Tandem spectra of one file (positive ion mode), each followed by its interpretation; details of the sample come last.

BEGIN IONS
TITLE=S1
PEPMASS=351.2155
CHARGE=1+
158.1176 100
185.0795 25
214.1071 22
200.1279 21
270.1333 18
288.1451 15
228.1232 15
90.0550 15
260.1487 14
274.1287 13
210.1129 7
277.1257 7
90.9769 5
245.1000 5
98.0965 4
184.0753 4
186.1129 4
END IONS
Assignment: Unknown. tR 440 s.

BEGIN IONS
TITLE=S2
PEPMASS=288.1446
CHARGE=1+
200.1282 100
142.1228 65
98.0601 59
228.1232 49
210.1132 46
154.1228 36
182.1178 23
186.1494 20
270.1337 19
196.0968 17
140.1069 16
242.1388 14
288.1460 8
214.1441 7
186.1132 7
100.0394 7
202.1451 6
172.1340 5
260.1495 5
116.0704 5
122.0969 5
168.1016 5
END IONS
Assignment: Composition C13H22NO6+; not identified further. Confidence 1.00. tR 440 s.
Fragment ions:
  m/z 98.0601 C5H8NO+
  m/z 100.0394 C4H6NO2+
  m/z 116.0704 C5H10NO2+
  m/z 122.0969 C8H12N+
  m/z 140.1069 C8H14NO+
  m/z 142.1228 C8H16NO+
  m/z 154.1228 C9H16NO+
  m/z 168.1016 C9H14NO2+
  m/z 172.1340 C9H18NO2+
  m/z 182.1178 C10H16NO2+
  m/z 186.1132 C9H16NO3+
  m/z 186.1494 C10H20NO2+
  m/z 196.0968 C10H14NO3+ (C3H8O3 lost)
  m/z 200.1282 C10H18NO3+ (C3H4O3 lost)
  m/z 202.1451 C10H20NO3+ (C3H2O3 lost)
  m/z 210.1132 C11H16NO3+ (C2H6O3 lost)
  m/z 214.1441 C11H20NO3+ (C2H2O3 lost)
  m/z 228.1232 C11H18NO4+ (C2H4O2 lost)
  m/z 242.1388 C12H20NO4+ (CH2O2 lost)
  m/z 260.1495 C12H22NO5+ (CO lost)
  m/z 270.1337 C13H20NO5+ (H2O lost)
  m/z 288.1460 precursor

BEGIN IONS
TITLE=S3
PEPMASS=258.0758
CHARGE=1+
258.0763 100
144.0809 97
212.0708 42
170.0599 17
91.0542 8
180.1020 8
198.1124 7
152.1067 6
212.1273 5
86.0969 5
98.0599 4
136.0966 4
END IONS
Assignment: Composition C14H12NO4+; not identified further. Confidence 1.00. tR 459 s.
Fragment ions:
  m/z 91.0542 C7H7+
  m/z 144.0809 C10H10N+
  m/z 170.0599 C11H8NO+ (C3H4O3 lost)
  m/z 212.0708 C13H10NO2+ (CH2O2 lost)
  m/z 258.0763 precursor

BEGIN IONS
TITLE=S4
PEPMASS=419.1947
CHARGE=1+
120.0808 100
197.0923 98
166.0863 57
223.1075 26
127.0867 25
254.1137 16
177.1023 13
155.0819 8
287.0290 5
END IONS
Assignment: C20H27N4O6+; most likely C20H26N4O6 as [M+H]+. No structure assigned. Confidence 0.96. tR 455 s.
Fragment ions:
  m/z 120.0808 C8H10N+
  m/z 127.0867 C6H11N2O+
  m/z 155.0819 C7H11N2O2+
  m/z 166.0863 C9H12NO2+
  m/z 177.1023 C10H13N2O+
  m/z 197.0923 C9H13N2O3+
  m/z 223.1075 C11H15N2O3+
  m/z 254.1137 C11H16N3O4+

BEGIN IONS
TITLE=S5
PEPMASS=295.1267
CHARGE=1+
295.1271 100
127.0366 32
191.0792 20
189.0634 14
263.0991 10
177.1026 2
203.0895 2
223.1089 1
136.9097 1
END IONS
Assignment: Unknown. tR 466 s.

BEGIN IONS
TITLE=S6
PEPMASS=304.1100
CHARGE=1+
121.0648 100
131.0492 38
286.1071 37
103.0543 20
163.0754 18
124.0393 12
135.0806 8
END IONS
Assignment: Not annotated. tR 433 s.

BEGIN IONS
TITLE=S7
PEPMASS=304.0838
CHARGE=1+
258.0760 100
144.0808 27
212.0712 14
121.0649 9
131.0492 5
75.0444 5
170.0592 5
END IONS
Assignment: C15H14NO6+; most likely C15H13NO6 as [M+H]+. No structure assigned. Confidence 0.96. tR 451 s.
Fragment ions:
  m/z 75.0444 C3H7O2+
  m/z 121.0649 C8H9O+
  m/z 131.0492 C9H7O+
  m/z 144.0808 C10H10N+
  m/z 170.0592 C11H8NO+
  m/z 212.0712 C13H10NO2+ (C2H4O4 lost)
  m/z 258.0760 C14H12NO4+ (CH2O2 lost)

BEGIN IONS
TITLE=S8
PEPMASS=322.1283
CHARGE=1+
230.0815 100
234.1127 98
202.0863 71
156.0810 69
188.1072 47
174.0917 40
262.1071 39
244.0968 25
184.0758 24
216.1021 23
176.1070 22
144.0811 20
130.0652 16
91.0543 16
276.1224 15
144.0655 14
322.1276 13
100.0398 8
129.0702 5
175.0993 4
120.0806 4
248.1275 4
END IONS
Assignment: C16H20NO6+; most likely C16H19NO6 as [M+H]+. No structure assigned. Class: Carboxylic acids and derivatives. Confidence 0.94. tR 469 s.
Fragment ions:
  m/z 91.0543 C7H7+
  m/z 100.0398 C4H6NO2+
  m/z 120.0806 C8H10N+
  m/z 129.0702 C10H9+
  m/z 130.0652 C9H8N+
  m/z 144.0655 C6H10NO3+
  m/z 144.0811 C10H10N+
  m/z 156.0810 C11H10N+
  m/z 174.0917 C11H12NO+
  m/z 176.1070 C11H14NO+
  m/z 184.0758 C12H10NO+
  m/z 188.1072 C12H14NO+
  m/z 202.0863 C12H12NO2+
  m/z 216.1021 C13H14NO2+
  m/z 230.0815 C13H12NO3+ (C3H8O3 lost)
  m/z 234.1127 C13H16NO3+ (C3H4O3 lost)
  m/z 244.0968 C14H14NO3+ (C2H6O3 lost)
  m/z 248.1275 C14H18NO3+ (C2H2O3 lost)
  m/z 262.1071 C14H16NO4+ (C2H4O2 lost)
  m/z 276.1224 C15H18NO4+ (CH2O2 lost)
  m/z 322.1276 precursor

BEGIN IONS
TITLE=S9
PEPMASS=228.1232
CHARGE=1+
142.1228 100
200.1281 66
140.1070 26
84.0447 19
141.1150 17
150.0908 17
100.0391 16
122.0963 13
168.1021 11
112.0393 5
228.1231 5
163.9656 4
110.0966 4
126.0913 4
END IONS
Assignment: Composition C11H18NO4+; not identified further. Confidence 1.00. tR 431 s.
Fragment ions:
  m/z 84.0447 C4H6NO+
  m/z 100.0391 C4H6NO2+
  m/z 110.0966 C7H12N+
  m/z 112.0393 C5H6NO2+
  m/z 122.0963 C8H12N+
  m/z 126.0913 C7H12NO+
  m/z 140.1070 C8H14NO+ (C3H4O3 lost)
  m/z 142.1228 C8H16NO+ (C3H2O3 lost)
  m/z 150.0908 C9H12NO+ (C2H6O3 lost)
  m/z 168.1021 C9H14NO2+ (C2H4O2 lost)
  m/z 200.1281 C10H18NO3+ (CO lost)
  m/z 228.1231 precursor

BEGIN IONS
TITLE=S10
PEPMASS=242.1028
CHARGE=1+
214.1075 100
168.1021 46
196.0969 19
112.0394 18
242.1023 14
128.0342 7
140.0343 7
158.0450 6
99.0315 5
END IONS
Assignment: C11H16NO5+; most likely C11H15NO5 as [M+H]+. No structure assigned. Class: Carboxylic acids and derivatives. Confidence 0.74. tR 459 s.
Fragment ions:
  m/z 112.0394 C5H6NO2+
  m/z 128.0342 C5H6NO3+
  m/z 140.0343 C6H6NO3+
  m/z 158.0450 C6H8NO4+ (C5H8O lost)
  m/z 168.1021 C9H14NO2+ (C2H2O3 lost)
  m/z 196.0969 C10H14NO3+ (CH2O2 lost)
  m/z 214.1075 C10H16NO4+ (CO lost)
  m/z 242.1023 precursor

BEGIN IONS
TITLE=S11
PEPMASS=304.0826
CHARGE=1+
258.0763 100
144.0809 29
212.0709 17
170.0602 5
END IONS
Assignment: C15H14NO6+; most likely C15H13NO6 as [M+H]+. No structure assigned. Confidence 0.98. tR 460 s.
Fragment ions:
  m/z 144.0809 C10H10N+
  m/z 170.0602 C11H8NO+
  m/z 212.0709 C13H10NO2+ (C2H4O4 lost)
  m/z 258.0763 C14H12NO4+ (CH2O2 lost)

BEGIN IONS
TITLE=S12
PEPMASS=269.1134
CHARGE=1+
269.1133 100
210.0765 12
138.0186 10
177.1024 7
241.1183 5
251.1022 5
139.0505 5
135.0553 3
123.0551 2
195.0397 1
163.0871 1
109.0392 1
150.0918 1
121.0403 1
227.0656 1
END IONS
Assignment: C12H17N2O5+; most likely C12H16N2O5 as [M+H]+. No structure assigned. Class: Carboxylic acids and derivatives. Confidence 0.93. tR 462 s.
Fragment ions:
  m/z 109.0392 C5H5N2O+
  m/z 121.0403 C6H5N2O+
  m/z 123.0551 C6H7N2O+
  m/z 135.0553 C7H7N2O+
  m/z 138.0186 C6H4NO3+
  m/z 139.0505 C6H7N2O2+
  m/z 150.0918 C9H12NO+
  m/z 163.0871 C9H11N2O+
  m/z 177.1024 C10H13N2O+ (C2H4O4 lost)
  m/z 195.0397 C8H7N2O4+ (C4H10O lost)
  m/z 210.0765 C10H12NO4+ (C2H5NO lost)
  m/z 227.0656 C9H11N2O5+ (C3H6 lost)
  m/z 241.1183 C11H17N2O4+ (CO lost)
  m/z 251.1022 C12H15N2O4+ (H2O lost)
  m/z 269.1133 precursor

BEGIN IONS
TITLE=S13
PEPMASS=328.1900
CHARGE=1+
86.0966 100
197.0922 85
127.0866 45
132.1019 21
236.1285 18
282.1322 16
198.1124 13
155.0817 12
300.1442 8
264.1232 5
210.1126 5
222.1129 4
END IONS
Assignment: No annotation. tR 449 s.

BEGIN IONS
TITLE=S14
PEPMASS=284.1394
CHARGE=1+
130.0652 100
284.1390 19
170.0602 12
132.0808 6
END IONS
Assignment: Putatively cyclo(L-Trp-L-Pro) (C16H17N3O2, [M+H]+): O=C1NC(Cc2c[nH]c3ccccc23)C(=O)N2CCCC12. tR 453 s.
Fragment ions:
  m/z 130.0652 C9H8N+ indolylmethyl (quinolinium)
  m/z 132.0808 C9H10N+
  m/z 170.0602 C11H8NO+
  m/z 284.1390 precursor

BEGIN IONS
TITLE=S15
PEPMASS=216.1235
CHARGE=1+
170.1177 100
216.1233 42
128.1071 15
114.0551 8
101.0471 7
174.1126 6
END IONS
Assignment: C10H18NO4+; most likely C10H17NO4 as [M+H]+. No structure assigned. Confidence 0.97. tR 459 s.
Fragment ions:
  m/z 114.0551 C5H8NO2+
  m/z 128.1071 C7H14NO+ (C3H4O3 lost)
  m/z 170.1177 C9H16NO2+ (CH2O2 lost)
  m/z 174.1126 C8H16NO3+ (C2H2O lost)
  m/z 216.1233 precursor

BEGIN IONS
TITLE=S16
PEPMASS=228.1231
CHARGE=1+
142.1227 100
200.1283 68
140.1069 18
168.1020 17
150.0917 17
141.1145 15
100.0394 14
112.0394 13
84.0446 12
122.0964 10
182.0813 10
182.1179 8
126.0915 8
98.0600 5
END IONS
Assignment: Composition C11H18NO4+; not identified further. Confidence 1.00. tR 437 s.
Fragment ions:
  m/z 84.0446 C4H6NO+
  m/z 98.0600 C5H8NO+
  m/z 100.0394 C4H6NO2+
  m/z 112.0394 C5H6NO2+
  m/z 122.0964 C8H12N+
  m/z 126.0915 C7H12NO+
  m/z 140.1069 C8H14NO+ (C3H4O3 lost)
  m/z 142.1227 C8H16NO+ (C3H2O3 lost)
  m/z 150.0917 C9H12NO+ (C2H6O3 lost)
  m/z 168.1020 C9H14NO2+ (C2H4O2 lost)
  m/z 182.0813 C9H12NO3+ (C2H6O lost)
  m/z 182.1179 C10H16NO2+ (CH2O2 lost)
  m/z 200.1283 C10H18NO3+ (CO lost)

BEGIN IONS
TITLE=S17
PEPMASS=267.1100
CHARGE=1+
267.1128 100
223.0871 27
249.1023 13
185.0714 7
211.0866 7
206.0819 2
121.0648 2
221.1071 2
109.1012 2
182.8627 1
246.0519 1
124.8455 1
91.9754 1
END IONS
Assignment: Not annotated. tR 481 s.

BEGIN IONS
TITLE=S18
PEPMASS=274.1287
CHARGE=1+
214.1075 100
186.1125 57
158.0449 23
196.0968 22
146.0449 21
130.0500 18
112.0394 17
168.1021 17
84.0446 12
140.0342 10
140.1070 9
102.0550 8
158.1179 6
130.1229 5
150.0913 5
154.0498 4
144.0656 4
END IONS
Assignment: Composition C12H20NO6+; not identified further. Class: Carboxylic acids and derivatives. Confidence 1.00. tR 435 s.
Fragment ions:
  m/z 84.0446 C4H6NO+
  m/z 102.0550 C4H8NO2+
  m/z 112.0394 C5H6NO2+
  m/z 130.0500 C5H8NO3+
  m/z 130.1229 C7H16NO+
  m/z 140.0342 C6H6NO3+
  m/z 140.1070 C8H14NO+
  m/z 144.0656 C6H10NO3+
  m/z 146.0449 C5H8NO4+
  m/z 150.0913 C9H12NO+
  m/z 154.0498 C7H8NO3+
  m/z 158.0449 C6H8NO4+
  m/z 158.1179 C8H16NO2+
  m/z 168.1021 C9H14NO2+
  m/z 186.1125 C9H16NO3+ (C3H4O3 lost)
  m/z 196.0968 C10H14NO3+ (C2H6O3 lost)
  m/z 214.1075 C10H16NO4+ (C2H4O2 lost)

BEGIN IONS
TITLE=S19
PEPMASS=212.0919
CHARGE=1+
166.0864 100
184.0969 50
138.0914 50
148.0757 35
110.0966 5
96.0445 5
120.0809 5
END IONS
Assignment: Composition C10H14NO4+; not identified further. Confidence 1.00. tR 433 s.
Fragment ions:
  m/z 96.0445 C5H6NO+
  m/z 110.0966 C7H12N+
  m/z 120.0809 C8H10N+ (C2H4O4 lost)
  m/z 138.0914 C8H12NO+ (C2H2O3 lost)
  m/z 148.0757 C9H10NO+ (CH2O2 + H2O lost)
  m/z 166.0864 C9H12NO2+ (CH2O2 lost)
  m/z 184.0969 C9H14NO3+ (CO lost)

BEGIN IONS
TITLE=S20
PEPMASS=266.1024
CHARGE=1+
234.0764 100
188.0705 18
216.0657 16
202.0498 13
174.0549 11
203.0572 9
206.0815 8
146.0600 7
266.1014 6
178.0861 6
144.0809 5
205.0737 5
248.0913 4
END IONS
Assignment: C13H16NO5+; most likely C13H15NO5 as [M+H]+. No structure assigned. Confidence 0.97. tR 452 s.
Fragment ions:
  m/z 144.0809 C10H10N+
  m/z 146.0600 C9H8NO+
  m/z 174.0549 C10H8NO2+ (C3H8O3 lost)
  m/z 178.0861 C10H12NO2+ (C3H4O3 lost)
  m/z 188.0705 C11H10NO2+ (C2H6O3 lost)
  m/z 202.0498 C11H8NO3+ (C2H8O2 lost)
  m/z 206.0815 C11H12NO3+ (C2H4O2 lost)
  m/z 216.0657 C12H10NO3+ (CH6O2 lost)
  m/z 234.0764 C12H12NO4+ (CH4O lost)
  m/z 248.0913 C13H14NO4+ (H2O lost)
  m/z 266.1014 precursor

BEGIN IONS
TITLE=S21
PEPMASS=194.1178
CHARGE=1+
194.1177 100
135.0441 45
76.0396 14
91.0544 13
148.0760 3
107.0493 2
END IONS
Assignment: Composition C11H16NO2+; not identified further. Confidence 1.00. tR 440 s.
Fragment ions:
  m/z 76.0396 C2H6NO2+
  m/z 91.0544 C7H7+
  m/z 107.0493 C7H7O+ (C4H9NO lost)
  m/z 135.0441 C8H7O2+ (C3H9N lost)
  m/z 148.0760 C9H10NO+ (C2H6O lost)
  m/z 194.1177 precursor

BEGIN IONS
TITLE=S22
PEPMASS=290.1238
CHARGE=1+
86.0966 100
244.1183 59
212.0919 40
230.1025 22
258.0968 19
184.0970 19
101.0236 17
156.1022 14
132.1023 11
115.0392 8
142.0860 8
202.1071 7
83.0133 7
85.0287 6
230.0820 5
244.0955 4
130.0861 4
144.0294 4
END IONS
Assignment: C12H20NO7+; most likely C12H19NO7 as [M+H]+. No structure assigned. Confidence 0.97. tR 463 s.
Fragment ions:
  m/z 83.0133 C4H3O2+
  m/z 85.0287 C4H5O2+
  m/z 86.0966 C5H12N+
  m/z 101.0236 C4H5O3+
  m/z 115.0392 C5H7O3+
  m/z 130.0861 C6H12NO2+
  m/z 132.1023 C6H14NO2+
  m/z 142.0860 C7H12NO2+
  m/z 144.0294 C5H6NO4+
  m/z 156.1022 C8H14NO2+
  m/z 184.0970 C9H14NO3+
  m/z 202.1071 C9H16NO4+ (C3H4O3 lost)
  m/z 212.0919 C10H14NO4+ (C2H6O3 lost)
  m/z 230.1025 C10H16NO5+ (C2H4O2 lost)
  m/z 244.1183 C11H18NO5+ (CH2O2 lost)
  m/z 258.0968 C11H16NO6+ (CH4O lost)

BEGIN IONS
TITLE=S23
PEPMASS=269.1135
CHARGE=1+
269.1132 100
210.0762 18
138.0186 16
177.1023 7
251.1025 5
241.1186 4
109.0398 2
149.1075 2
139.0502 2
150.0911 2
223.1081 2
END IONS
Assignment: C12H17N2O5+; most likely C12H16N2O5 as [M+H]+. No structure assigned. Confidence 0.93. tR 447 s.
Fragment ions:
  m/z 109.0398 C5H5N2O+
  m/z 138.0186 C6H4NO3+
  m/z 139.0502 C6H7N2O2+
  m/z 149.1075 C9H13N2+
  m/z 150.0911 C9H12NO+
  m/z 177.1023 C10H13N2O+ (C2H4O4 lost)
  m/z 210.0762 C10H12NO4+ (C2H5NO lost)
  m/z 223.1081 C11H15N2O3+ (CH2O2 lost)
  m/z 241.1186 C11H17N2O4+ (CO lost)
  m/z 251.1025 C12H15N2O4+ (H2O lost)
  m/z 269.1132 precursor

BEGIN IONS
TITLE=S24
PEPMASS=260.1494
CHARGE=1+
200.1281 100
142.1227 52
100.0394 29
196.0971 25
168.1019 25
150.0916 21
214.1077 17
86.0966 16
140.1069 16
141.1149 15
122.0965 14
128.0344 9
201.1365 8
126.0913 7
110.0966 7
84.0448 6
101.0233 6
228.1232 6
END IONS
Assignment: Composition C12H22NO5+; not identified further. Class: Carboxylic acids and derivatives. Confidence 0.99. tR 437 s.
Fragment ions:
  m/z 84.0448 C4H6NO+
  m/z 86.0966 C5H12N+
  m/z 100.0394 C4H6NO2+
  m/z 101.0233 C4H5O3+
  m/z 110.0966 C7H12N+
  m/z 122.0965 C8H12N+
  m/z 126.0913 C7H12NO+
  m/z 128.0344 C5H6NO3+
  m/z 140.1069 C8H14NO+
  m/z 142.1227 C8H16NO+
  m/z 150.0916 C9H12NO+
  m/z 168.1019 C9H14NO2+ (C3H8O3 lost)
  m/z 196.0971 C10H14NO3+ (C2H8O2 lost)
  m/z 200.1281 C10H18NO3+ (C2H4O2 lost)
  m/z 214.1077 C10H16NO4+ (C2H6O lost)
  m/z 228.1232 C11H18NO4+ (CH4O lost)

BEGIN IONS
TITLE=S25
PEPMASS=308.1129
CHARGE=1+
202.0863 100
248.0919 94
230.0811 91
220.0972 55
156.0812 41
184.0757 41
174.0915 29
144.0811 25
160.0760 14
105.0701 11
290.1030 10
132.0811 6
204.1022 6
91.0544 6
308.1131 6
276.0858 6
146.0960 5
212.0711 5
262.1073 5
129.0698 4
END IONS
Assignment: Formula only (level 4): C15H17NO6, [M+H]+. tR 449 s.
Fragment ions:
  m/z 91.0544 C7H7+
  m/z 105.0701 C8H9+
  m/z 129.0698 C10H9+
  m/z 132.0811 C9H10N+
  m/z 144.0811 C10H10N+
  m/z 146.0960 C10H12N+
  m/z 156.0812 C11H10N+
  m/z 160.0760 C10H10NO+
  m/z 174.0915 C11H12NO+
  m/z 184.0757 C12H10NO+
  m/z 202.0863 C12H12NO2+
  m/z 204.1022 C12H14NO2+
  m/z 212.0711 C13H10NO2+ (C2H8O4 lost)
  m/z 220.0972 C12H14NO3+ (C3H4O3 lost)
  m/z 230.0811 C13H12NO3+ (C2H6O3 lost)
  m/z 248.0919 C13H14NO4+ (C2H4O2 lost)
  m/z 262.1073 C14H16NO4+ (CH2O2 lost)
  m/z 276.0858 C14H14NO5+ (CH4O lost)
  m/z 290.1030 C15H16NO5+ (H2O lost)
  m/z 308.1131 precursor

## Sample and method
Species: Fusarium culmorum and Serratia plymuthica
Instrument: Q-Exactive
Preparation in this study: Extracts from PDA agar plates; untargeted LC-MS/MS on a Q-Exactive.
This injection: medium: PDA agar; treatment: co-culture interaction zone
Project: Fusarium - Serratia Interaction
